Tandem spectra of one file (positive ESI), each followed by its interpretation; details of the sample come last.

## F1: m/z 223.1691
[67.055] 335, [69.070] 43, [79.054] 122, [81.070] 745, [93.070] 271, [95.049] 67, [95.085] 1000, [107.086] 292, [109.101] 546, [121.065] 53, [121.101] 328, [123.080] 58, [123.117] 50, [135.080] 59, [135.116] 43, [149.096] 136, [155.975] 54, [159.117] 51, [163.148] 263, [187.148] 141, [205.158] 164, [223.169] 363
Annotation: The ion is C14H23O2+. Confidence 1.00. tR 5.4 min.
Annotated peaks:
67.055 C5H7+
69.070 C5H9+
79.054 C6H7+
81.070 C6H9+
93.070 C7H9+
95.049 C6H7O+
95.085 C7H11+
107.086 C8H11+
109.101 C8H13+
121.065 C8H9O+
121.101 C9H13+
123.080 C8H11O+
123.117 C9H15+
135.080 C9H11O+ (C5H12O lost)
135.116 C10H15+ (C4H8O2 lost)
149.096 C10H13O+ (C4H10O lost)
159.117 C12H15+ (C2H8O2 lost)
163.148 C12H19+ (C2H4O2 lost)
187.148 C14H19+ (2 H2O lost)
205.158 C14H21O+ (H2O lost)
223.169 C14H23O2+ precursor

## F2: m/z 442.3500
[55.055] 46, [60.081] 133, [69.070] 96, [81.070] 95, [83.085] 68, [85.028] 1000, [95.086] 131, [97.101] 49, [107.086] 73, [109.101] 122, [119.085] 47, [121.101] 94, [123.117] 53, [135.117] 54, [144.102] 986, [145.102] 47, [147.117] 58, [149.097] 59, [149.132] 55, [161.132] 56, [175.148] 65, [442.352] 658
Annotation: Lipid: CAR 18:1;O (C25H47NO5, [M+H]+). Only the carbons, unsaturation and extra oxygens of the chain are known. tR 5.3 min.
Annotated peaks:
55.055 C4H7+
60.081 C3H10N+
69.070 C5H9+
81.070 C6H9+
83.085 C6H11+
85.028 C4H5O2+
95.086 C7H11+
97.101 C7H13+
107.086 C8H11+
109.101 C8H13+
119.085 C9H11+
121.101 C9H13+
123.117 C9H15+
135.117 C10H15+
144.102 C7H14NO2+
145.102 C11H13+
147.117 C11H15+
149.097 C10H13O+
149.132 C11H17+
161.132 C12H17+
175.148 C13H19+
442.352 C25H48NO5+ precursor

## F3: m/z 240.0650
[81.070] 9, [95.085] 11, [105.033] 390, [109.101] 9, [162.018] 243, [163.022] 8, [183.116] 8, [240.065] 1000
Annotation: The ion is C14H10NO3+. Confidence 1.00. tR 5.2 min.
Annotated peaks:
105.033 C7H5O+
240.065 C14H10NO3+ precursor

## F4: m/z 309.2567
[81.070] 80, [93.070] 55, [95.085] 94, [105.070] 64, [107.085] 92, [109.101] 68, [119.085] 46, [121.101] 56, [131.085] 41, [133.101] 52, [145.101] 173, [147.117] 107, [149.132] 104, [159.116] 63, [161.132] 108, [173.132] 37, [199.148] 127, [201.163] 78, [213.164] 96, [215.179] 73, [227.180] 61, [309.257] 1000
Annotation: The ion is C23H33+. This ion alone may not settle the call. Confidence 0.96. tR 5.2 min.
Annotated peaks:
81.070 C6H9+
93.070 C7H9+
95.085 C7H11+
105.070 C8H9+
107.085 C8H11+
109.101 C8H13+
119.085 C9H11+
121.101 C9H13+
131.085 C10H11+
133.101 C10H13+
145.101 C11H13+
147.117 C11H15+
149.132 C11H17+
159.116 C12H15+
161.132 C12H17+
173.132 C13H17+
199.148 C15H19+
201.163 C15H21+
213.164 C16H21+ (C7H12 lost)
215.179 C16H23+ (C7H10 lost)
227.180 C17H23+ (C6H10 lost)
309.257 C23H33+ precursor

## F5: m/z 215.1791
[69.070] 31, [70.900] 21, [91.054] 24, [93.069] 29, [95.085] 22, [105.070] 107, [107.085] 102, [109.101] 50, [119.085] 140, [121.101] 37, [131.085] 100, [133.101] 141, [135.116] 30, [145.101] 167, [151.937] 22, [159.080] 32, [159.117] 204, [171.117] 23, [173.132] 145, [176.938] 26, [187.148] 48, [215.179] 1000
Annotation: The ion is C16H23+. Confidence 1.00. tR 5.2 min.
Annotated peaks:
69.070 C5H9+
91.054 C7H7+
93.069 C7H9+
95.085 C7H11+
105.070 C8H9+
107.085 C8H11+
109.101 C8H13+
119.085 C9H11+ (C7H12 lost)
121.101 C9H13+ (C7H10 lost)
131.085 C10H11+ (C6H12 lost)
133.101 C10H13+ (C6H10 lost)
135.116 C10H15+ (C6H8 lost)
145.101 C11H13+ (C5H10 lost)
159.117 C12H15+ (C4H8 lost)
171.117 C13H15+ (C3H8 lost)
173.132 C13H17+ (C3H6 lost)
187.148 C14H19+ (C2H4 lost)
215.179 C16H23+ precursor

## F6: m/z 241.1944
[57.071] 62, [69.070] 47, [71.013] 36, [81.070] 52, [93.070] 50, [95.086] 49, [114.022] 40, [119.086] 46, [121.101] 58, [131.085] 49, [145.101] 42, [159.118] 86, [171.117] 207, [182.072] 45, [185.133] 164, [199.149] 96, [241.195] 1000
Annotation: The ion is C18H25+. Confidence 0.96. tR 5.2 min.
Ranked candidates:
CC1C2C3C4CC5CC6C7C(C)C2(C1(C)C)C73C564 as [M+H]+: 0.07
CC(=O)C=CC=C(C)C=CC1C(C)=CCCC1(C)C as [M+H-H2O]+: 0.05
something else: 0.88
Annotated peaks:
57.071 C4H9+
69.070 C5H9+
81.070 C6H9+
93.070 C7H9+
95.086 C7H11+
119.086 C9H11+
121.101 C9H13+
131.085 C10H11+
145.101 C11H13+ (C7H12 lost)
171.117 C13H15+ (C5H10 lost)
185.133 C14H17+ (C4H8 lost)
199.149 C15H19+ (C3H6 lost)
241.195 C18H25+ precursor

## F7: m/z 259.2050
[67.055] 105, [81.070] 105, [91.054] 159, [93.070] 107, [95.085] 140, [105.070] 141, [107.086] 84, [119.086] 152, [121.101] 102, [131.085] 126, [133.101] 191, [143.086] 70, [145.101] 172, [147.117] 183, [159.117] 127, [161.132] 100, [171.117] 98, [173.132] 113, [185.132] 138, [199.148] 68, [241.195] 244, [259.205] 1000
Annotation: The ion is C18H27O+. Confidence 1.00. tR 5.1 min.
Annotated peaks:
67.055 C5H7+
81.070 C6H9+
91.054 C7H7+
93.070 C7H9+
95.085 C7H11+
105.070 C8H9+
107.086 C8H11+
119.086 C9H11+
121.101 C9H13+
131.085 C10H11+
133.101 C10H13+
143.086 C11H11+
145.101 C11H13+
147.117 C11H15+
159.117 C12H15+
161.132 C12H17+ (C6H10O lost)
171.117 C13H15+ (C5H12O lost)
173.132 C13H17+ (C5H10O lost)
185.132 C14H17+ (C4H10O lost)
199.148 C15H19+ (C3H8O lost)
241.195 C18H25+ (H2O lost)
259.205 C18H27O+ precursor

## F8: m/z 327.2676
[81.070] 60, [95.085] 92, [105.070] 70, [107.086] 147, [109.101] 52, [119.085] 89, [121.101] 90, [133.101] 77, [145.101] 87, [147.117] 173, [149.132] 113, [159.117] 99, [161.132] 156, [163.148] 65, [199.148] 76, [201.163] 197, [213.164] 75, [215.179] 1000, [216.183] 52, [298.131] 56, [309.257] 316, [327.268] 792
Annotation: The ion is C23H35O+. Likely class: Steroids and steroid derivatives. Confidence 1.00. tR 5.1 min.
Annotated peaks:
81.070 C6H9+
95.085 C7H11+
105.070 C8H9+
107.086 C8H11+
109.101 C8H13+
119.085 C9H11+
121.101 C9H13+
133.101 C10H13+
145.101 C11H13+
147.117 C11H15+
149.132 C11H17+
159.117 C12H15+
161.132 C12H17+
163.148 C12H19+
199.148 C15H19+
201.163 C15H21+
213.164 C16H21+
215.179 C16H23+
309.257 C23H33+ (H2O lost)
327.268 C23H35O+ precursor

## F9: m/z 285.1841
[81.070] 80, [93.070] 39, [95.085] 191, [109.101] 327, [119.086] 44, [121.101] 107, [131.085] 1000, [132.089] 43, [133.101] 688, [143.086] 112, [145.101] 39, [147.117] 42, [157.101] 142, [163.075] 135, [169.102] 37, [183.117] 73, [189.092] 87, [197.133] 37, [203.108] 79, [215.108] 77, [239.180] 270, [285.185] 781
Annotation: The ion is C19H25O2+. Confidence 1.00. tR 5.2 min.
Annotated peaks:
81.070 C6H9+
95.085 C7H11+
109.101 C8H13+
119.086 C9H11+
121.101 C9H13+
131.085 C10H11+
133.101 C10H13+
143.086 C11H11+
147.117 C11H15+
157.101 C12H13+
163.075 C10H11O2+
183.117 C14H15+
189.092 C12H13O2+ (C7H12 lost)
239.180 C18H23+ (CH2O2 lost)
285.185 C19H25O2+ precursor

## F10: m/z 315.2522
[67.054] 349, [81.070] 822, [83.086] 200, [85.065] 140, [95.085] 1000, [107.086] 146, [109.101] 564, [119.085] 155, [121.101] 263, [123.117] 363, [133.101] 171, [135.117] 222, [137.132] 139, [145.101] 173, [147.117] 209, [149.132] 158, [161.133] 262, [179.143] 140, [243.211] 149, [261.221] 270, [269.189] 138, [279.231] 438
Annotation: C18H35O4+; most likely C18H34O4 as [M+H]+. No structure assigned. Likely class: Fatty Acyls. Confidence 0.81. tR 5.4 min.
Annotated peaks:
67.054 C5H7+
81.070 C6H9+
83.086 C6H11+
85.065 C5H9O+
95.085 C7H11+
107.086 C8H11+
109.101 C8H13+
119.085 C9H11+
121.101 C9H13+
123.117 C9H15+
133.101 C10H13+
135.117 C10H15+
137.132 C10H17+
145.101 C11H13+
147.117 C11H15+
149.132 C11H17+
161.133 C12H17+
243.211 C18H27+ (H8O4 lost)
261.221 C18H29O+ (3 H2O lost)
279.231 C18H31O2+ (2 H2O lost)

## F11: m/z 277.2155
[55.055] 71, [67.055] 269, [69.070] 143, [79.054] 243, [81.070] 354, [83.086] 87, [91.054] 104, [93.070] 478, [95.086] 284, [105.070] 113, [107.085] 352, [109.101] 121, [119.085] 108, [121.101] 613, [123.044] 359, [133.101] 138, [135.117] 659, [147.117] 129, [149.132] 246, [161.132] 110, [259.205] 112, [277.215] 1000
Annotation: The ion is C18H29O2+. Likely class: Fatty Acyls. Confidence 1.00. tR 5.1 min.
Annotated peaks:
55.055 C4H7+
67.055 C5H7+
69.070 C5H9+
79.054 C6H7+
81.070 C6H9+
83.086 C6H11+
91.054 C7H7+
93.070 C7H9+
95.086 C7H11+
105.070 C8H9+
107.085 C8H11+
109.101 C8H13+
119.085 C9H11+
121.101 C9H13+
123.044 C7H7O2+
133.101 C10H13+
135.117 C10H15+
147.117 C11H15+
149.132 C11H17+
161.132 C12H17+
259.205 C18H27O+ (H2O lost)
277.215 C18H29O2+ precursor

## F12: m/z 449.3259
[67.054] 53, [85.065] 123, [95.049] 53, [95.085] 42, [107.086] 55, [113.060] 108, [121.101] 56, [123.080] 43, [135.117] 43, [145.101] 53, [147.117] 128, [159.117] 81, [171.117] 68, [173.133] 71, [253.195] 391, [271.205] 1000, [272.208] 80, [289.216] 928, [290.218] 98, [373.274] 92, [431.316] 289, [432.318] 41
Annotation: The ion is C27H45O5+. Likely class: Steroids and steroid derivatives. Confidence 1.00. tR 5.2 min.
Annotated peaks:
67.054 C5H7+
85.065 C5H9O+
95.049 C6H7O+
95.085 C7H11+
107.086 C8H11+
113.060 C6H9O2+
121.101 C9H13+
123.080 C8H11O+
135.117 C10H15+
145.101 C11H13+
147.117 C11H15+
159.117 C12H15+
171.117 C13H15+
173.133 C13H17+
271.205 C19H27O+
289.216 C19H29O2+
373.274 C24H37O3+ (C3H8O2 lost)
431.316 C27H43O4+ (H2O lost)

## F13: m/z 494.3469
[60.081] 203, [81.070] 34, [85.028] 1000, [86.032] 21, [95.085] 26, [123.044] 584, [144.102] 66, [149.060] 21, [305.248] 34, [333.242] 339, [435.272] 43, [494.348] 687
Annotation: acylcarnitine; CAR 21:4;O2; C28H47NO6; [M+H]+. The places of the oxygens and of any double bond are not determined. tR 5.3 min.
Annotated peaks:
60.081 C3H10N+
85.028 C4H5O2+
123.044 C7H7O2+
144.102 C7H14NO2+
333.242 C21H33O3+
435.272 C25H39O6+ (C3H9N lost)
494.348 C28H48NO6+ precursor

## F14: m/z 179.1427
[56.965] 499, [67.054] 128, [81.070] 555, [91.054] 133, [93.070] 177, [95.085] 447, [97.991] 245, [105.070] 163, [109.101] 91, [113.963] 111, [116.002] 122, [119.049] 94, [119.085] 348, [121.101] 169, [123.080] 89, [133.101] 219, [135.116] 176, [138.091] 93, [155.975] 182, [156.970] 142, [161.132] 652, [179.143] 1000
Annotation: The ion is C12H19O+. Confidence 1.00. tR 5.4 min.
Annotated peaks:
67.054 C5H7+
81.070 C6H9+ (C6H10O lost)
91.054 C7H7+ (C5H12O lost)
93.070 C7H9+ (C5H10O lost)
95.085 C7H11+ (C5H8O lost)
105.070 C8H9+ (C4H10O lost)
109.101 C8H13+ (C4H6O lost)
119.085 C9H11+ (C3H8O lost)
121.101 C9H13+ (C3H6O lost)
123.080 C8H11O+ (C4H8 lost)
133.101 C10H13+ (C2H6O lost)
135.116 C10H15+ (C2H4O lost)
161.132 C12H17+ (H2O lost)
179.143 C12H19O+ precursor

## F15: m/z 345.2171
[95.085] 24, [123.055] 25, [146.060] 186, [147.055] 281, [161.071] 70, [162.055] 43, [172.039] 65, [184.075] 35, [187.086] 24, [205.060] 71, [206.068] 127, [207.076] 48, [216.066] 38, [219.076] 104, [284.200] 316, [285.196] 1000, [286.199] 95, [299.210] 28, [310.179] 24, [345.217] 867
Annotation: C20H29N2O3+; most likely C20H28N2O3 as [M+H]+. No structure assigned. Confidence 0.86. tR 5.1 min.
Annotated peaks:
146.060 C9H8NO+
147.055 C8H7N2O+
161.071 C9H9N2O+
162.055 C9H8NO2+
172.039 C10H6NO2+
205.060 C10H9N2O3+
206.068 C10H10N2O3+•
207.076 C10H11N2O3+
219.076 C11H11N2O3+
284.200 C19H26NO+ (CH3NO2 lost)
285.196 C18H25N2O+ (C2H4O2 lost)
345.217 C20H29N2O3+ precursor

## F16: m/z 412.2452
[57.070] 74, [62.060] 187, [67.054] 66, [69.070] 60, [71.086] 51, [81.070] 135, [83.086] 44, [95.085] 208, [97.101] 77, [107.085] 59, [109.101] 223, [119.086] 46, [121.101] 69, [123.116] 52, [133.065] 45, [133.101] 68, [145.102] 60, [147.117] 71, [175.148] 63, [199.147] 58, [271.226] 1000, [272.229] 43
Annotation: [M+H]+ of LPE 13:0, C18H38NO7P (rule-based lipid annotation). tR 5.3 min.
Annotated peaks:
57.070 C4H9+
62.060 C2H8NO+
67.054 C5H7+
69.070 C5H9+
71.086 C5H11+
81.070 C6H9+
83.086 C6H11+
95.085 C7H11+
97.101 C7H13+
107.085 C8H11+
109.101 C8H13+
119.086 C9H11+
121.101 C9H13+
123.116 C9H15+
133.065 C9H9O+
133.101 C10H13+
145.102 C11H13+
147.117 C11H15+
175.148 C13H19+
199.147 C15H19+
271.226 C16H31O3+

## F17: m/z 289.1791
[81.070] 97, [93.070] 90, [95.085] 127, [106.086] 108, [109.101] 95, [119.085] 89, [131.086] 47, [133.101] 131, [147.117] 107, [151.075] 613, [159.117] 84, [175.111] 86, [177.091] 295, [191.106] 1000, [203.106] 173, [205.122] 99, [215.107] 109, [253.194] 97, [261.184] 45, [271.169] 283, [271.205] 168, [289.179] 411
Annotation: The ion is C18H25O3+. Confidence 0.99. tR 5.3 min.
Annotated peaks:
81.070 C6H9+
93.070 C7H9+
95.085 C7H11+
109.101 C8H13+
119.085 C9H11+
131.086 C10H11+
133.101 C10H13+
147.117 C11H15+
151.075 C9H11O2+
159.117 C12H15+
175.111 C12H15O+
177.091 C11H13O2+
191.106 C12H15O2+ (C6H10O lost)
203.106 C13H15O2+ (C5H10O lost)
205.122 C13H17O2+ (C5H8O lost)
215.107 C14H15O2+ (C4H10O lost)
261.184 C17H25O2+ (CO lost)
271.169 C18H23O2+ (H2O lost)
289.179 C18H25O3+ precursor

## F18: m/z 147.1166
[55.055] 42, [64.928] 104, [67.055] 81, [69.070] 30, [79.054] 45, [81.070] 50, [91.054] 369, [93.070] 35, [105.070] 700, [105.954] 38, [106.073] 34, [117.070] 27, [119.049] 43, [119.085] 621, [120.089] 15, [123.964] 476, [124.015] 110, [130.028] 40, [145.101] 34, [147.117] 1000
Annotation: The ion is C11H15+. Confidence 1.00. tR 5.3 min.
Annotated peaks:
55.055 C4H7+ (C7H8 lost)
67.055 C5H7+ (C6H8 lost)
69.070 C5H9+ (C6H6 lost)
79.054 C6H7+ (C5H8 lost)
81.070 C6H9+ (C5H6 lost)
91.054 C7H7+ (C4H8 lost)
93.070 C7H9+ (C4H6 lost)
105.070 C8H9+ (C3H6 lost)
119.085 C9H11+ (C2H4 lost)
147.117 C11H15+ precursor

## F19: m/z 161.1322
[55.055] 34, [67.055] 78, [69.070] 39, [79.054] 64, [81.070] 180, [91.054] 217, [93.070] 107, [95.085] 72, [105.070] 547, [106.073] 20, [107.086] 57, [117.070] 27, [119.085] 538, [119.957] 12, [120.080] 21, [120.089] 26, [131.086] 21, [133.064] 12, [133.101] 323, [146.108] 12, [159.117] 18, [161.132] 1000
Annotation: The ion is C12H17+. Confidence 0.99. tR 5.1 min.
Annotated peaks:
55.055 C4H7+
67.055 C5H7+ (C7H10 lost)
69.070 C5H9+ (C7H8 lost)
79.054 C6H7+ (C6H10 lost)
81.070 C6H9+ (C6H8 lost)
91.054 C7H7+ (C5H10 lost)
93.070 C7H9+ (C5H8 lost)
95.085 C7H11+ (C5H6 lost)
105.070 C8H9+ (C4H8 lost)
107.086 C8H11+ (C4H6 lost)
117.070 C9H9+ (C3H8 lost)
119.085 C9H11+ (C3H6 lost)
133.101 C10H13+ (C2H4 lost)
161.132 C12H17+ precursor

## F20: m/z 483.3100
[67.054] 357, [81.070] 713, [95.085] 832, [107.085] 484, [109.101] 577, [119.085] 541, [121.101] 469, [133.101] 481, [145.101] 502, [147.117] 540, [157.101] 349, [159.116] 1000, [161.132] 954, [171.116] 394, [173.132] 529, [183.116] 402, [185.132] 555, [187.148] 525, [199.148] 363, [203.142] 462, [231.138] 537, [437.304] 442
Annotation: The ion is C30H43O5+. Confidence 0.99. tR 5.4 min.
Annotated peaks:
67.054 C5H7+
81.070 C6H9+
95.085 C7H11+
107.085 C8H11+
109.101 C8H13+
119.085 C9H11+
121.101 C9H13+
133.101 C10H13+
145.101 C11H13+
147.117 C11H15+
157.101 C12H13+
159.116 C12H15+
161.132 C12H17+
171.116 C13H15+
173.132 C13H17+
183.116 C14H15+
185.132 C14H17+
187.148 C14H19+
199.148 C15H19+
203.142 C14H19O+
231.138 C15H19O2+
437.304 C29H41O3+ (CH2O2 lost)

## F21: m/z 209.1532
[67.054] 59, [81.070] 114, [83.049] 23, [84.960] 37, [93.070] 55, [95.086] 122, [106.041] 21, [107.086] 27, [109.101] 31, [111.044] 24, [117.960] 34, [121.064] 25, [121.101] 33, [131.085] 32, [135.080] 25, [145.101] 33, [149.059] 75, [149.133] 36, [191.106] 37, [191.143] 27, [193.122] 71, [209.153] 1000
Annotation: The ion is C13H21O2+. Confidence 0.99. tR 5.1 min.
Annotated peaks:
67.054 C5H7+
81.070 C6H9+
83.049 C5H7O+
93.070 C7H9+
95.086 C7H11+
106.041 C7H6O+•
107.086 C8H11+
109.101 C8H13+
111.044 C6H7O2+ (C7H14 lost)
121.064 C8H9O+ (C5H12O lost)
121.101 C9H13+ (C4H8O2 lost)
131.085 C10H11+ (C3H10O2 lost)
135.080 C9H11O+ (C4H10O lost)
145.101 C11H13+ (C2H8O2 lost)
149.133 C11H17+ (C2H4O2 lost)
191.143 C13H19O+ (H2O lost)
193.122 C12H17O2+ (CH4 lost)
209.153 C13H21O2+ precursor

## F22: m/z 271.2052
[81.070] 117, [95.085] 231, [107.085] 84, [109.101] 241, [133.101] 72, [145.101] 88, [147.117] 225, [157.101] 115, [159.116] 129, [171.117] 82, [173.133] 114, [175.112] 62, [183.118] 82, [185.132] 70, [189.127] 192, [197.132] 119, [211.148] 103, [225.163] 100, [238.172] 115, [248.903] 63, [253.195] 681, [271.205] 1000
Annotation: The ion is C19H27O+. Likely class: Steroids and steroid derivatives. Confidence 1.00. tR 5.3 min.
Annotated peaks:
81.070 C6H9+
95.085 C7H11+
107.085 C8H11+
109.101 C8H13+
133.101 C10H13+
145.101 C11H13+
147.117 C11H15+
157.101 C12H13+
159.116 C12H15+
171.117 C13H15+
173.133 C13H17+ (C6H10O lost)
175.112 C12H15O+ (C7H12 lost)
183.118 C14H15+ (C5H12O lost)
185.132 C14H17+ (C5H10O lost)
189.127 C13H17O+ (C6H10 lost)
197.132 C15H17+ (C4H10O lost)
211.148 C16H19+ (C3H8O lost)
225.163 C17H21+ (C2H6O lost)
238.172 C18H22+•
253.195 C19H25+ (H2O lost)
271.205 C19H27O+ precursor

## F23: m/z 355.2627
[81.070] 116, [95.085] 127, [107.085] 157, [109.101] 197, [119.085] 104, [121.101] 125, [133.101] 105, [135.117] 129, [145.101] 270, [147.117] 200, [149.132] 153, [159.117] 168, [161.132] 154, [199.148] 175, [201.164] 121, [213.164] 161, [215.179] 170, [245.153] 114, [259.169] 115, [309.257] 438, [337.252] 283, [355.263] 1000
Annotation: [M+H-2H2O]+, C24H38O4, CC(CCC(=O)O)C1CCC2C3CCC4CC(O)CCC4(C)C3CC(=O)C12C, 12-Ketolithocholic acid [level 2]. tR 5.2 min.
Annotated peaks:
95.085 C7H11+
107.085 C8H11+
109.101 C8H13+
119.085 C9H11+
121.101 C9H13+
133.101 C10H13+
135.117 C10H15+
145.101 C11H13+
147.117 C11H15+
149.132 C11H17+
159.117 C12H15+
161.132 C12H17+
199.148 C15H19+
201.164 C15H21+
213.164 C16H21+
215.179 C16H23+
245.153 C16H21O2+
259.169 C17H23O2+ (C7H12 lost)
309.257 C23H33+ (CH2O2 lost)
337.252 C24H33O+ (H2O lost)
355.263 C24H35O2+ precursor

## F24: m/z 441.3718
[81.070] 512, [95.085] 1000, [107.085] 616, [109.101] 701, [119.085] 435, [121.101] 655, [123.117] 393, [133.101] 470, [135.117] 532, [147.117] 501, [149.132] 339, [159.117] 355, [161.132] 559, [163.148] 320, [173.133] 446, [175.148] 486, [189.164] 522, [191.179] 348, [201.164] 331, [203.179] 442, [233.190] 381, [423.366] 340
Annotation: The ion is C30H49O2+. Confidence 1.00. tR 5.4 min.
Annotated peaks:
81.070 C6H9+
95.085 C7H11+
107.085 C8H11+
109.101 C8H13+
119.085 C9H11+
121.101 C9H13+
123.117 C9H15+
133.101 C10H13+
135.117 C10H15+
147.117 C11H15+
149.132 C11H17+
159.117 C12H15+
161.132 C12H17+
163.148 C12H19+
173.133 C13H17+
175.148 C13H19+
189.164 C14H21+
191.179 C14H23+
201.164 C15H21+
203.179 C15H23+
233.190 C16H25O+

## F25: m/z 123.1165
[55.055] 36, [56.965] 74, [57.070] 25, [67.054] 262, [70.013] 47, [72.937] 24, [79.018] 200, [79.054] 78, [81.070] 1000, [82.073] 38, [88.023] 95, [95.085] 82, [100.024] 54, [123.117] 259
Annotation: The ion is C9H15+. Confidence 1.00. tR 5.3 min.
Annotated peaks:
67.054 C5H7+ (C4H8 lost)
79.054 C6H7+ (C3H8 lost)
81.070 C6H9+ (C3H6 lost)
95.085 C7H11+ (C2H4 lost)
123.117 C9H15+ precursor

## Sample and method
Sample origin: Mus musculus
MS platform: Q Exactive
Preparation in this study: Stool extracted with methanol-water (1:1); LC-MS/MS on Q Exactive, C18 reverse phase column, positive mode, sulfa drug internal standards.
Sample: material: stool; treatment: MV; strain: C57BL/6N; sleep: ad libitum; method: C18 reverse phase, positive mode, Q Exactive; time: surgery; extract: methanol-water (1:1); latitude and longitude as deposited: 42.06 N, 87.67 W
Title: ONR Primary - Stool
